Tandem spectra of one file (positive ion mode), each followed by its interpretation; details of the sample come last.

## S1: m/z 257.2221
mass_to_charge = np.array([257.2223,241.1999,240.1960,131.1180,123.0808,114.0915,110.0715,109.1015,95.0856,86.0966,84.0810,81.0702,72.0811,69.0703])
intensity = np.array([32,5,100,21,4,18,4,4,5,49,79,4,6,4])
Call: C14H29N2O2+; most likely C14H28N2O2 as [M+H]+. No structure assigned. Retention 3.5 min.
Annotated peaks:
72.0811 = C4H10N+ (loss of C10H19NO2)
81.0702 = C6H9+ (loss of C8H20N2O2)
84.0810 = C5H10N+ (loss of C9H19NO2)
86.0966 = C5H12N+ (loss of C9H17NO2)
95.0856 = C7H11+ (loss of C7H18N2O2)
109.1015 = C8H13+ (loss of C6H16N2O2)
114.0915 = C6H12NO+ (loss of C8H17NO)
131.1180 = C6H15N2O+ (loss of C8H14O)
240.1960 = C14H26NO2+ (loss of NH3)
257.2223 = C14H29N2O2+ (precursor)

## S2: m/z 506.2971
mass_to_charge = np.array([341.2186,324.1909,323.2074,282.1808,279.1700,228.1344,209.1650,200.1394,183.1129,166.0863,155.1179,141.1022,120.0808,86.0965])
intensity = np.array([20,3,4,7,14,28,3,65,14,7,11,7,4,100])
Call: C25H40N5O6+; most likely C25H39N5O6 as [M+H]+. No structure assigned. Retention 3.0 min.
Annotated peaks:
86.0965 = C5H12N+
120.0808 = C8H10N+
141.1022 = C7H13N2O+
155.1179 = C8H15N2O+
166.0863 = C9H12NO2+
183.1129 = C9H15N2O2+
200.1394 = C9H18N3O2+
228.1344 = C10H18N3O3+
279.1700 = C15H23N2O3+
282.1808 = C14H24N3O3+
341.2186 = C16H29N4O4+ (loss of C9H11NO2)

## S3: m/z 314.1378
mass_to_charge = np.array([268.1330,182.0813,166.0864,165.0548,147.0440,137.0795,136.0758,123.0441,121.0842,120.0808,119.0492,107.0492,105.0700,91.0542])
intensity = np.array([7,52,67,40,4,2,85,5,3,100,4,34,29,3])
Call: Composition C18H20NO4+; not identified further. Likely class: Carboxylic acids and derivatives. Retention 3.2 min.
Annotated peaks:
105.0700 = C8H9+
107.0492 = C7H7O+
120.0808 = C8H10N+ (loss of C10H10O4)
123.0441 = C7H7O2+ (loss of C11H13NO2)
136.0758 = C8H10NO+ (loss of C10H10O3)
147.0440 = C9H7O2+ (loss of C9H13NO2)
165.0548 = C9H9O3+ (loss of C9H11NO)
166.0864 = C9H12NO2+ (loss of C9H8O2)
182.0813 = C9H12NO3+ (loss of C9H8O)
268.1330 = C17H18NO2+ (loss of CH2O2)

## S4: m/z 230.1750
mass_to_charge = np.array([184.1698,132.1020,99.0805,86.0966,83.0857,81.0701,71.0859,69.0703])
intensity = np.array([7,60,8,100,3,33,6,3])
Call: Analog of Leu-C7:0 (CCCCCCC(=O)NC(CC(C)C)C(=O)O); mass difference -14.0157, -CH2. Likely C12H23NO3, observed as [M+H]+. Probably one CH2 fewer (demethylated form or lower homolog); the site is not known. Retention 3.7 min.
Annotated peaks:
69.0703 = C5H9+ (loss of C7H15NO3)
71.0859 = C5H11+ (loss of C7H13NO3)
81.0701 = C6H9+ (loss of C6H15NO3)
86.0966 = C5H12N+ (loss of C7H12O3)
99.0805 = C6H11O+ (loss of C6H13NO2)
132.1020 = C6H14NO2+ (loss of C6H10O)
184.1698 = C11H22NO+ (loss of CH2O2)

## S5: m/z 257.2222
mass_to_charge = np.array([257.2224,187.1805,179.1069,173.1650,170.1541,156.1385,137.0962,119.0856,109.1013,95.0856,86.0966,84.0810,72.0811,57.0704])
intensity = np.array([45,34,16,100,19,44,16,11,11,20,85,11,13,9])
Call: C14H29N2O2+; most likely C14H28N2O2 as [M+H]+. No structure assigned. Likely class: Fatty Acyls. Retention 2.9 min.
Candidates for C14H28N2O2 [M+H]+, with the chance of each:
CCCCC(=O)NCCCCCNC(=O)CCC (in silico), p=14%
other, p=86%
Annotated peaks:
57.0704 = C4H9+
72.0811 = C4H10N+ (loss of C10H19NO2)
84.0810 = C5H10N+ (loss of C9H19NO2)
86.0966 = C5H12N+ (loss of C9H17NO2)
95.0856 = C7H11+ (loss of C7H18N2O2)
109.1013 = C8H13+ (loss of C6H16N2O2)
119.0856 = C9H11+ (loss of C5H18N2O2)
137.0962 = C9H13O+ (loss of C5H16N2O)
156.1385 = C9H18NO+ (loss of C5H11NO)
170.1541 = C10H20NO+ (loss of C4H9NO)
173.1650 = C9H21N2O+ (loss of C5H8O)
187.1805 = C10H23N2O+ (loss of C4H6O)
257.2224 = C14H29N2O2+ (precursor)

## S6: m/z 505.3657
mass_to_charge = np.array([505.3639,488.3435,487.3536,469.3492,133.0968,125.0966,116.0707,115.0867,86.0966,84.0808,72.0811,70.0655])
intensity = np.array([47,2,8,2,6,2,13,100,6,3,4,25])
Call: C29H49N2O5+; most likely C29H48N2O5 as [M+H]+. No structure assigned. Likely class: Steroids and steroid derivatives. Retention 3.5 min.
Candidates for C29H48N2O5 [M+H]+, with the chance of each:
CC(CCC(=O)NC(CCCN)C(=O)O)C1CCC2C3C(O)CC4CC(=O)CCC4(C)C3CCC12C (in silico), p=14%
other, p=86%
Annotated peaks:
70.0655 = C4H8N+
72.0811 = C4H10N+
86.0966 = C5H12N+
115.0867 = C5H11N2O+
116.0707 = C5H10NO2+
133.0968 = C5H13N2O2+
487.3536 = C29H47N2O4+ (loss of H2O)
505.3639 = C29H49N2O5+ (precursor)

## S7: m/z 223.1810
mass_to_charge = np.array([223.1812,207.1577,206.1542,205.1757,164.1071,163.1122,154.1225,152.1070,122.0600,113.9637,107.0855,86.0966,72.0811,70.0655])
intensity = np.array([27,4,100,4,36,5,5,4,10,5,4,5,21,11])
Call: C13H23N2O+; most likely C13H22N2O as [M+H]+. No structure assigned. Retention 3.1 min.
Annotated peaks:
70.0655 = C4H8N+ (loss of C9H15NO)
72.0811 = C4H10N+ (loss of C9H13NO)
86.0966 = C5H12N+ (loss of C8H11NO)
122.0600 = C7H8NO+ (loss of C6H15N)
152.1070 = C9H14NO+ (loss of C4H9N)
154.1225 = C9H16NO+ (loss of C4H7N)
163.1122 = C11H15O+ (loss of C2H8N2)
164.1071 = C10H14NO+ (loss of C3H9N)
206.1542 = C13H20NO+ (loss of NH3)
223.1812 = C13H23N2O+ (precursor)

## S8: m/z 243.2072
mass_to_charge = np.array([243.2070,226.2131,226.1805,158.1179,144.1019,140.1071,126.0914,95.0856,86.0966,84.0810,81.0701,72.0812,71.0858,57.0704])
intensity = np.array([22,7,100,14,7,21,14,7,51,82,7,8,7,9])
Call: Ion formula probably C13H27N2O2+. Retention 3.6 min.
Annotated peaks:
57.0704 = C4H9+ (loss of C9H18N2O2)
71.0858 = C5H11+ (loss of C8H16N2O2)
72.0812 = C4H10N+ (loss of C9H17NO2)
81.0701 = C6H9+ (loss of C7H18N2O2)
84.0810 = C5H10N+ (loss of C8H17NO2)
86.0966 = C5H12N+ (loss of C8H15NO2)
95.0856 = C7H11+ (loss of C6H16N2O2)
126.0914 = C7H12NO+ (loss of C6H15NO)
140.1071 = C8H14NO+ (loss of C5H13NO)
144.1019 = C7H14NO2+ (loss of C6H13N)
158.1179 = C8H16NO2+ (loss of C5H11N)
226.1805 = C13H24NO2+ (loss of NH3)
243.2070 = C13H27N2O2+ (precursor)

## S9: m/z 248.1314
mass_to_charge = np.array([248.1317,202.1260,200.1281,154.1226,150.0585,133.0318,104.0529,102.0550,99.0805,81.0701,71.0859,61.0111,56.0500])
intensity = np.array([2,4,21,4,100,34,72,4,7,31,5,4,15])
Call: Putatively Met-C6:0 (C11H21NO3S, [M+H]+): CCCCCC(=O)NC(CCSC)C(=O)O. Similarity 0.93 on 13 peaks. Retention 3.3 min.
Annotated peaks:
56.0500 = C3H6N+ (loss of C8H16O3S)
61.0111 = C2H5S+ (loss of C9H17NO3)
71.0859 = C5H11+ (piece *CCCCC)
81.0701 = C6H9+ (loss of C5H13NO3S)
99.0805 = C6H11O+ (piece *C(=O)CCCCC)
102.0550 = C4H8NO2+ (loss of C7H14OS)
104.0529 = C4H10NS+ (loss of C7H12O3)
133.0318 = C5H9O2S+ (piece *C(CCSC)C(=O)O)
150.0585 = C5H12NO2S+ (piece *NC(CCSC)C(=O)O)
154.1226 = C9H16NO+ (loss of C2H6O2S)
200.1281 = C10H18NO3+ (loss of CH4S)
202.1260 = C10H20NOS+ (loss of CH2O2)
248.1317 = C11H22NO3S+ (precursor)

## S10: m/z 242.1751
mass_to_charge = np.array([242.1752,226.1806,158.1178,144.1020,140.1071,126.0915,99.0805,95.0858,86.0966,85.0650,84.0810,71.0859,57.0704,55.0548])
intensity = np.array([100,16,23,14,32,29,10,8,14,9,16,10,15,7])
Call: Composition C13H24NO3+; not identified further. Retention 3.6 min.
Annotated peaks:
55.0548 = C4H7+ (loss of C9H17NO3)
57.0704 = C4H9+ (loss of C9H15NO3)
71.0859 = C5H11+ (loss of C8H13NO3)
84.0810 = C5H10N+ (loss of C8H14O3)
85.0650 = C5H9O+ (loss of C8H15NO2)
86.0966 = C5H12N+ (loss of C8H12O3)
95.0858 = C7H11+ (loss of C6H13NO3)
99.0805 = C6H11O+ (loss of C7H13NO2)
126.0915 = C7H12NO+ (loss of C6H12O2)
140.1071 = C8H14NO+ (loss of C5H10O2)
144.1020 = C7H14NO2+ (loss of C6H10O)
158.1178 = C8H16NO2+ (loss of C5H8O)
242.1752 = C13H24NO3+ (precursor)

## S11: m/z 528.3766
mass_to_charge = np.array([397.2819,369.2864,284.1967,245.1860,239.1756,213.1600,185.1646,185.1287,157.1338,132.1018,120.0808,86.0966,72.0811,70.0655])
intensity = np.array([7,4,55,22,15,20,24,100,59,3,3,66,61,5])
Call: C26H50N5O6+; most likely C26H49N5O6 as [M+H]+. No structure assigned. Likely class: Carboxylic acids and derivatives. Retention 3.1 min.
Annotated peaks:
70.0655 = C4H8N+
72.0811 = C4H10N+
86.0966 = C5H12N+
157.1338 = C8H17N2O+
185.1287 = C9H17N2O2+
185.1646 = C10H21N2O+
213.1600 = C11H21N2O2+
239.1756 = C13H23N2O2+
245.1860 = C12H25N2O3+
284.1967 = C14H26N3O3+
369.2864 = C19H37N4O3+ (loss of C7H13NO3)
397.2819 = C20H37N4O4+ (loss of C6H13NO2)

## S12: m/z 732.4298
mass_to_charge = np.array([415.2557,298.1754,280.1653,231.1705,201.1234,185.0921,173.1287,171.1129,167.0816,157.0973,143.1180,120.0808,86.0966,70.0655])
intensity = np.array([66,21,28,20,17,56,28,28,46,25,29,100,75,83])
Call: C36H58N7O9+; most likely C36H57N7O9 as [M+H]+. No structure assigned. Retention 3.0 min.
Annotated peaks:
70.0655 = C4H8N+
86.0966 = C5H12N+
120.0808 = C8H10N+
143.1180 = C7H15N2O+
157.0973 = C7H13N2O2+
167.0816 = C8H11N2O2+
171.1129 = C8H15N2O2+
173.1287 = C8H17N2O2+
185.0921 = C8H13N2O3+
201.1234 = C9H17N2O3+
231.1705 = C11H23N2O3+
280.1653 = C14H22N3O3+
298.1754 = C14H24N3O4+
415.2557 = C19H35N4O6+

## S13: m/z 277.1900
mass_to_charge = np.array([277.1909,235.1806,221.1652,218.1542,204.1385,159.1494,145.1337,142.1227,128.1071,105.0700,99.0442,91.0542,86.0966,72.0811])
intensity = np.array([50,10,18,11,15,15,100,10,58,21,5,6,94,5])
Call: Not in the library, but it fragments like a known compound (CCC(=O)NCCCCCNC(C)=O) offset by +76.0313 = +C6H4. Formula C16H24N2O2, [M+H]+. The formula is firmer than the structure. Retention 2.9 min.
Annotated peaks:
72.0811 = C4H10N+
86.0966 = C5H12N+ (loss of C11H13NO2)
128.1071 = C7H14NO+ (loss of C9H11NO)
142.1227 = C8H16NO+ (loss of C8H9NO)
145.1337 = C7H17N2O+ (loss of C9H8O)
159.1494 = C8H19N2O+ (loss of C8H6O)
204.1385 = C13H18NO+ (loss of C3H7NO)
218.1542 = C14H20NO+ (loss of C2H5NO)
221.1652 = C13H21N2O+ (loss of C3H4O)
235.1806 = C14H23N2O+ (loss of C2H2O)
277.1909 = C16H25N2O2+ (precursor)

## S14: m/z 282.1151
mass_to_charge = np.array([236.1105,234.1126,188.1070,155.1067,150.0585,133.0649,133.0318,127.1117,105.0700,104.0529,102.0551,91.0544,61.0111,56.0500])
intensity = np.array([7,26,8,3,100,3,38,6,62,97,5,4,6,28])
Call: C14H20NO3S+; most likely C14H19NO3S as [M+H]+. No structure assigned. Likely class: Carboxylic acids and derivatives. Retention 3.4 min.
Annotated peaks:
56.0500 = C3H6N+
61.0111 = C2H5S+
91.0544 = C7H7+ (loss of C7H13NO3S)
102.0551 = C4H8NO2+ (loss of C10H12OS)
104.0529 = C4H10NS+ (loss of C10H10O3)
105.0700 = C8H9+ (loss of C6H11NO3S)
127.1117 = C8H15O+ (loss of C6H5NO2S)
133.0318 = C5H9O2S+ (loss of C9H11NO)
150.0585 = C5H12NO2S+ (loss of C9H8O)
188.1070 = C12H14NO+ (loss of C2H6O2S)
234.1126 = C13H16NO3+ (loss of CH4S)
236.1105 = C13H18NOS+ (loss of CH2O2)

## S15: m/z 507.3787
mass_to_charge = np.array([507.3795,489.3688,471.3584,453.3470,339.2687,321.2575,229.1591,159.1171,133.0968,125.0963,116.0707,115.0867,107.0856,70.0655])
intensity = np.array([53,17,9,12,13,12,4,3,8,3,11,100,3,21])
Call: C29H51N2O5+; most likely C29H50N2O5 as [M+H]+. No structure assigned. Likely class: Steroids and steroid derivatives. Retention 3.8 min.
Candidates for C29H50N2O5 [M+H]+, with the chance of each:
Ornithine-DCA, CC(CCC(=O)NC(CCCN)C(=O)O)C1CCC2C3CCC4CC(O)CCC4(C)C3CC(O)C12C (in silico), p=9%
CC(CCC(=O)NCCCC(N)C(=O)O)C1CCC2C3C(O)CC4CC(O)CCC4(C)C3CCC12C (in silico), p=3%
CC(CCC(=O)NCCCC(N)C(=O)O)C1CCC2C3CC(O)C4CC(O)CCC4(C)C3CCC12C (in silico), p=3%
other, p=85%
Annotated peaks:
70.0655 = C4H8N+
115.0867 = C5H11N2O+
116.0707 = C5H10NO2+
133.0968 = C5H13N2O2+
453.3470 = C29H45N2O2+ (loss of 3 H2O)
471.3584 = C29H47N2O3+ (loss of 2 H2O)
489.3688 = C29H49N2O4+ (loss of H2O)
507.3795 = C29H51N2O5+ (precursor)

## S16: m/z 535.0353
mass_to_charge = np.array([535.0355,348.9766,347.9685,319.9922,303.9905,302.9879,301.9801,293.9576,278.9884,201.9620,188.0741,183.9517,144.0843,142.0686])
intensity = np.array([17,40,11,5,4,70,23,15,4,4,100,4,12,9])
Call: No annotation. Retention 3.3 min.

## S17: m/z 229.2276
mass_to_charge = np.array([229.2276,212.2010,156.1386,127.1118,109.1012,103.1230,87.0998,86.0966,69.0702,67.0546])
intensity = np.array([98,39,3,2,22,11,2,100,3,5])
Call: Level 2: C13H28N2O | [M+H]+ | CCCCCCCC(=O)NCCCCCN. Retention 2.9 min.
Annotated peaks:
67.0546 = C5H7+ (loss of C8H22N2O)
69.0702 = C5H9+ (loss of C8H20N2O)
86.0966 = C5H12N+ (piece *CCCCCN)
103.1230 = C5H15N2+ (piece *NCCCCCN)
109.1012 = C8H13+ (loss of C5H16N2O)
127.1118 = C8H15O+ (piece *C(=O)CCCCCCC)
156.1386 = C9H18NO+ (piece *CNC(=O)CCCCCCC)
212.2010 = C13H26NO+ (loss of NH3)
229.2276 = C13H29N2O+ (precursor)

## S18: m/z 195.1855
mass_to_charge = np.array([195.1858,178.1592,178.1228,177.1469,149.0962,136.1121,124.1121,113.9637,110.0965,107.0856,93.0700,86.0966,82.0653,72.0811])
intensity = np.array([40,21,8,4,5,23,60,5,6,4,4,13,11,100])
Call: Composition C12H23N2+; not identified further. Retention 2.9 min.
Annotated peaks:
72.0811 = C4H10N+ (loss of C8H13N)
82.0653 = C5H8N+ (loss of C7H15N)
86.0966 = C5H12N+ (loss of C7H11N)
93.0700 = C7H9+ (loss of C5H14N2)
107.0856 = C8H11+ (loss of C4H12N2)
110.0965 = C7H12N+ (loss of C5H11N)
124.1121 = C8H14N+ (loss of C4H9N)
136.1121 = C9H14N+ (loss of C3H9N)
178.1592 = C12H20N+ (loss of NH3)
195.1858 = C12H23N2+ (precursor)

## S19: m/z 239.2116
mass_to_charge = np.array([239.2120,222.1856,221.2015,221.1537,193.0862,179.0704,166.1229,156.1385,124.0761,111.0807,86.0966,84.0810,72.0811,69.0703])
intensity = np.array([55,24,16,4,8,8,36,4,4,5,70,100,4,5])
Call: Composition C14H27N2O+; not identified further. Retention 3.2 min.
Annotated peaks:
69.0703 = C5H9+ (loss of C9H18N2O)
72.0811 = C4H10N+ (loss of C10H17NO)
84.0810 = C5H10N+ (loss of C9H17NO)
86.0966 = C5H12N+ (loss of C9H15NO)
111.0807 = C7H11O+ (loss of C7H16N2)
124.0761 = C7H10NO+ (loss of C7H17N)
156.1385 = C9H18NO+ (loss of C5H9N)
166.1229 = C10H16NO+ (loss of C4H11N)
221.2015 = C14H25N2+ (loss of H2O)
222.1856 = C14H24NO+ (loss of NH3)
239.2120 = C14H27N2O+ (precursor)

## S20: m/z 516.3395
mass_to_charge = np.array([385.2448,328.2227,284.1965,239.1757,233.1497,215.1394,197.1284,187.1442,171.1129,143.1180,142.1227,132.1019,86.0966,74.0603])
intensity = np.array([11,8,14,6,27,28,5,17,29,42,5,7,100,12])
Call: C24H46N5O7+; most likely C24H45N5O7 as [M+H]+. No structure assigned. Likely class: Carboxylic acids and derivatives. Retention 2.9 min.
Annotated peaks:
74.0603 = C3H8NO+
86.0966 = C5H12N+
132.1019 = C6H14NO2+
142.1227 = C8H16NO+
143.1180 = C7H15N2O+
171.1129 = C8H15N2O2+
187.1442 = C9H19N2O2+
197.1284 = C10H17N2O2+
215.1394 = C10H19N2O3+
233.1497 = C10H21N2O4+
239.1757 = C13H23N2O2+
284.1965 = C14H26N3O3+
328.2227 = C16H30N3O4+ (loss of C8H16N2O3)
385.2448 = C18H33N4O5+ (loss of C6H13NO2)

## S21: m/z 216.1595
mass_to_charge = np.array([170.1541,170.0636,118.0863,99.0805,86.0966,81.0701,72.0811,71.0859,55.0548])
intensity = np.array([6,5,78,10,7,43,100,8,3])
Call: Level 3: related to the [M+H]+ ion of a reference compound, CCCCCCCCCC(=O)N=C(C(=O)O)C(C)C, with -C4H6 (-54.0470 Da). So [M+H]+ of C11H21NO3. Treat the relationship as a lead only. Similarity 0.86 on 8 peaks. Retention 3.3 min.
Annotated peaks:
55.0548 = C4H7+ (loss of C7H15NO3)
72.0811 = C4H10N+ (loss of C7H12O3)
81.0701 = C6H9+ (loss of C5H13NO3)
99.0805 = C6H11O+ (loss of C5H11NO2)
118.0863 = C5H12NO2+ (loss of C6H10O)
170.1541 = C10H20NO+ (loss of CH2O2)

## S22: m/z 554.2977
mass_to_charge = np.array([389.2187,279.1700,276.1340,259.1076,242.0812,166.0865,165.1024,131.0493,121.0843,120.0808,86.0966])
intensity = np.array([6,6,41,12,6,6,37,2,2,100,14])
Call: C29H40N5O6+; most likely C29H39N5O6 as [M+H]+. No structure assigned. Likely class: Polypeptides. Retention 3.2 min.
Candidates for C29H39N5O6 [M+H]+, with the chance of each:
CC(C)CC(NC(=O)C(CCC(N)=O)NC(=O)C(N)Cc1ccccc1)C(=O)NC(Cc1ccccc1)C(=O)O (in silico), p=11%
CCC(C)C(NC(=O)C(CCC(N)=O)NC(=O)C(N)Cc1ccccc1)C(=O)NC(Cc1ccccc1)C(=O)O (in silico), p=6%
other, p=83%
Annotated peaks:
86.0966 = C5H12N+
120.0808 = C8H10N+
165.1024 = C9H13N2O+
166.0865 = C9H12NO2+
242.0812 = C14H12NO3+
259.1076 = C14H15N2O3+
276.1340 = C14H18N3O3+
279.1700 = C15H23N2O3+
389.2187 = C20H29N4O4+ (loss of C9H11NO2)

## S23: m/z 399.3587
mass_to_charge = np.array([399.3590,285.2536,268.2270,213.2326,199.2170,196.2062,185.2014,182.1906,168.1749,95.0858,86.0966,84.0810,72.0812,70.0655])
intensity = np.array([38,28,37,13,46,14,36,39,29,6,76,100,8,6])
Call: C23H47N2O3+; most likely C23H46N2O3 as [M+H]+. No structure assigned. Retention 3.4 min.
Annotated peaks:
70.0655 = C4H8N+
72.0812 = C4H10N+
84.0810 = C5H10N+
86.0966 = C5H12N+
95.0858 = C7H11+
168.1749 = C11H22N+
182.1906 = C12H24N+
185.2014 = C11H25N2+
196.2062 = C13H26N+
199.2170 = C12H27N2+
213.2326 = C13H29N2+ (loss of C10H18O3)
268.2270 = C16H30NO2+ (loss of C7H17NO)
285.2536 = C16H33N2O2+ (loss of C7H14O)
399.3590 = C23H47N2O3+ (precursor)

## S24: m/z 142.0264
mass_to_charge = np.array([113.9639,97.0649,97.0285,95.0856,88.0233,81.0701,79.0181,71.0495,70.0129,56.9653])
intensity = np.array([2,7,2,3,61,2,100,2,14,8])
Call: Unassigned. Retention 3.1 min.

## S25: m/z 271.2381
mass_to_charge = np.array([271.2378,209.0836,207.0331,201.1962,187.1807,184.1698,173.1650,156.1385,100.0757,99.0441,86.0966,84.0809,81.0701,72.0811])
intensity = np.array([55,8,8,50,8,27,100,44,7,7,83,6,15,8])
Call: C15H31N2O2+; most likely C15H30N2O2 as [M+H]+. No structure assigned. Retention 3.4 min.
Candidates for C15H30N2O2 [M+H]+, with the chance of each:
CCCC(=O)NCCCCCNC(=O)CCC(C)C (in silico), p=10%
CC(C)CCC(=O)NCCCCCNC(=O)C(C)C (in silico), p=5%
CCCCCC(=O)NCCCCCNC(=O)CCC (in silico), p=4%
N-[5-(butanoylamino)pentyl]-3,3-dimethylbutanamide, CCCC(=O)NCCCCCNC(=O)CC(C)(C)C, p=3%
other, p=78%
Annotated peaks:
72.0811 = C4H10N+ (loss of C11H21NO2)
81.0701 = C6H9+ (loss of C9H22N2O2)
84.0809 = C5H10N+ (loss of C10H21NO2)
86.0966 = C5H12N+ (loss of C10H19NO2)
99.0441 = C5H7O2+ (loss of C10H24N2)
100.0757 = C5H10NO+ (loss of C10H21NO)
156.1385 = C9H18NO+ (loss of C6H13NO)
173.1650 = C9H21N2O+ (loss of C6H10O)
184.1698 = C11H22NO+ (loss of C4H9NO)
187.1807 = C10H23N2O+ (loss of C5H8O)
201.1962 = C11H25N2O+ (loss of C4H6O)
271.2378 = C15H31N2O2+ (precursor)

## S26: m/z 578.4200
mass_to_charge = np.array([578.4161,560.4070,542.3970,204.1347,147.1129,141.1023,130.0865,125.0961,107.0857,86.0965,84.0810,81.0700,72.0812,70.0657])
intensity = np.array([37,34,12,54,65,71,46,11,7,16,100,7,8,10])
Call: C32H56N3O6+; most likely C32H55N3O6 as [M+H]+. No structure assigned. Likely class: Steroids and steroid derivatives. Retention 3.8 min.
Candidates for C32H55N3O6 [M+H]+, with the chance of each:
CC(CCC(=O)NCC(=O)O)C1CCC2C3C(O)CC4CC(NC(CCCCN)C(=O)O)CCC4(C)C3CCC12C, p=10%
CC(CCC(=O)NCC(=O)O)C1CCC2C3C(O)CC4CC(NCCCCC(N)C(=O)O)CCC4(C)C3CCC12C, p=6%
CC(CCC(=O)NCC(=O)NC(CCCCN)C(=O)O)C1CCC2C3CC(O)C4CC(O)CCC4(C)C3CCC12C (in silico), p=3%
other, p=81%
Annotated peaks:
70.0657 = C4H8N+
72.0812 = C4H10N+
81.0700 = C6H9+
84.0810 = C5H10N+
86.0965 = C5H12N+
107.0857 = C8H11+
125.0961 = C8H13O+
130.0865 = C6H12NO2+
141.1023 = C7H13N2O+
147.1129 = C6H15N2O2+
204.1347 = C8H18N3O3+
542.3970 = C32H52N3O4+ (loss of 2 H2O)
560.4070 = C32H54N3O5+ (loss of H2O)
578.4161 = C32H56N3O6+ (precursor)

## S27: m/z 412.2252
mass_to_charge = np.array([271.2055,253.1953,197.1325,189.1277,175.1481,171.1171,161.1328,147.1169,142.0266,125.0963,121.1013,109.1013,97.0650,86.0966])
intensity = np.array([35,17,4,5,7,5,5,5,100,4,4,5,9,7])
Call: [M+H]+ of C21H34NO5P; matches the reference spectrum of CC12CCC3C(CC=C4CC(OP(=O)(O)OCCN)CCC43C)C1CCC2=O. Retention 3.1 min.
Annotated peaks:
97.0650 = C6H9O+
109.1013 = C8H13+
142.0266 = C2H9NO4P+
147.1169 = C11H15+
161.1328 = C12H17+
171.1171 = C13H15+
175.1481 = C13H19+
189.1277 = C13H17O+
197.1325 = C15H17+
253.1953 = C19H25+ (loss of C2H10NO5P)
271.2055 = C19H27O+ (piece *C1CCC2(C)C(=CCC3C4CCC(=O)C4(C)CCC32)C1)

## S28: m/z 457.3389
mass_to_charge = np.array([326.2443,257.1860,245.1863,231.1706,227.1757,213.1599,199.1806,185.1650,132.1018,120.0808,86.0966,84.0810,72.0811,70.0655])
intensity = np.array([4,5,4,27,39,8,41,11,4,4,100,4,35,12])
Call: C23H45N4O5+; most likely C23H44N4O5 as [M+H]+. No structure assigned. Retention 2.9 min.
Annotated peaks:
70.0655 = C4H8N+
72.0811 = C4H10N+
84.0810 = C5H10N+
86.0966 = C5H12N+
120.0808 = C8H10N+
132.1018 = C6H14NO2+
185.1650 = C10H21N2O+
199.1806 = C11H23N2O+
213.1599 = C11H21N2O2+
227.1757 = C12H23N2O2+
231.1706 = C11H23N2O3+
257.1860 = C13H25N2O3+
326.2443 = C17H32N3O3+ (loss of C6H13NO2)

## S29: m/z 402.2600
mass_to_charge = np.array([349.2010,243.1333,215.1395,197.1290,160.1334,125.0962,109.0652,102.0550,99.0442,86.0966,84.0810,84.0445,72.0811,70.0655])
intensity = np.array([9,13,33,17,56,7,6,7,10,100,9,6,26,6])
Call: C19H36N3O6+; most likely C19H35N3O6 as [M+H]+. No structure assigned. Likely class: Polypeptides. Retention 3.1 min.
Annotated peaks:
70.0655 = C4H8N+
72.0811 = C4H10N+
84.0445 = C4H6NO+
84.0810 = C5H10N+
86.0966 = C5H12N+
99.0442 = C5H7O2+
102.0550 = C4H8NO2+
109.0652 = C7H9O+
125.0962 = C8H13O+
160.1334 = C8H18NO2+
197.1290 = C10H17N2O2+
215.1395 = C10H19N2O3+ (loss of C9H17NO3)
243.1333 = C11H19N2O4+ (loss of C8H17NO2)

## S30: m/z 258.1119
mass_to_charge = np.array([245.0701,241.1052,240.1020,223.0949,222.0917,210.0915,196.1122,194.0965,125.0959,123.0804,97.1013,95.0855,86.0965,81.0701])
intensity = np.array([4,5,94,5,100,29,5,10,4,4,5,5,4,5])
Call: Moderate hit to 3-Hydroxymethylmefenamic acid, Cc1c(CO)cccc1Nc1ccccc1C(=O)O; C15H15NO3 as [M+H]+. The formula is firmer than the structure. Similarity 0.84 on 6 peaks. Retention 3.9 min.
Annotated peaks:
194.0965 = C14H12N+ (loss of CH2O2 + H2O)
196.1122 = C14H14N+ (loss of CH2O3)
210.0915 = C14H12NO+ (loss of CH4O2)
222.0917 = C15H12NO+ (loss of 2 H2O)
240.1020 = C15H14NO2+ (loss of H2O)

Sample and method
Organism or sample type: Homo sapiens
Mass spectrometer: Q Exactive
Study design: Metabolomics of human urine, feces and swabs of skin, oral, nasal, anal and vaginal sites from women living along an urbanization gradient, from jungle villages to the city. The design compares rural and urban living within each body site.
Run details: material: feces; clinical group: healthy; method: C18 positive ESI, Q Exactive; extract: ethanol-water (9:1)
Project: Amerindians UrbanizationGradient
Accession: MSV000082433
